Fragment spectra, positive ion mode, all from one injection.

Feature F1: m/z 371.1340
89.060 (1.00) "C4H9O2+"
133.086 (0.53) "C6H13O3+"
307.120 (0.12)
353.121 (0.11)
289.108 (0.10) "C16H17O5+ (CH6O4 lost)"
177.112 (0.10) "C8H17O4+"
335.113 (0.10) "C17H19O7+ (2 H2O lost)"
261.112 (0.08) "C15H17O4+"
215.106 (0.08) "C14H15O2+"
243.101 (0.08) "C15H15O3+"
ID: C17H23O9+; most likely C17H22O9 as [M+H]+. No structure assigned. (p = 0.89). It comes off at 3.6 min.

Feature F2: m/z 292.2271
292.227 (1.00) "precursor"
173.133 (0.05) "C13H17+"
246.156 (0.04)
275.129 (0.03)
129.091 (0.03) "C7H13O2+"
274.147 (0.03)
107.086 (0.03) "C8H11+"
149.133 (0.03) "C11H17+"
274.182 (0.03)
ID: Composition C18H30NO2+; not identified further. (p = 0.95). It comes off at 6.4 min.

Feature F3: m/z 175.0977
175.097 (1.00) "precursor"
134.072 (0.63) "C7H8N3+ (C2H3N lost)"
135.079 (0.28) "C7H9N3+•"
93.045 (0.23) "C5H5N2+ (C4H6N2 lost)"
148.087 (0.15) "C8H10N3+ (HCN lost)"
107.061 (0.13) "C6H7N2+ (C3H4N2 lost)"
92.037 (0.10) "C5H4N2+•"
83.060 (0.09) "C4H7N2+ (C5H4N2 lost)"
93.040 (0.07)
133.064 (0.07) "C7H7N3+•"
ID: Composition C9H11N4+; not identified further. (p = 0.97). It comes off at 12.5 min.

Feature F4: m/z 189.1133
148.087 (1.00) "C8H10N3+ (C2H3N lost)"
107.060 (0.85) "C6H7N2+ (C4H6N2 lost)"
189.114 (0.81) "precursor"
172.087 (0.06)
149.095 (0.05)
162.103 (0.04) "C9H12N3+ (HCN lost)"
ID: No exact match. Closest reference: a known compound, CCc1noc(C2CN=CNC2)n1 ([M+H-H2O]+ 163.0978), shifted by +26.0157 (+C2H2). Ion formula C10H13N4+. Treat the relationship as a lead only. It comes off at 12.5 min.

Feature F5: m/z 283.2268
265.217 (1.00) "C17H29O2+ (H2O lost)"
95.086 (0.48) "C7H11+"
121.102 (0.45) "C9H13+"
81.070 (0.37) "C6H9+"
109.101 (0.29) "C8H13+"
247.206 (0.29) "C17H27O+ (2 H2O lost)"
97.065 (0.26) "C6H9O+"
93.070 (0.24) "C7H9+"
135.117 (0.23) "C10H15+"
107.086 (0.22) "C8H11+"
ID: Composition C17H31O3+; not identified further. (p = 0.99). It comes off at 10.3 min.

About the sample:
Source given for the study: environmental samples
Instrument: Q Exactive
Extract: solid phase extraction (PPL), methanol
Method: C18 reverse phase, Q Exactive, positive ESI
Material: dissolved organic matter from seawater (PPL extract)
Title: Lab ETNP 2017 and 2018
MassIVE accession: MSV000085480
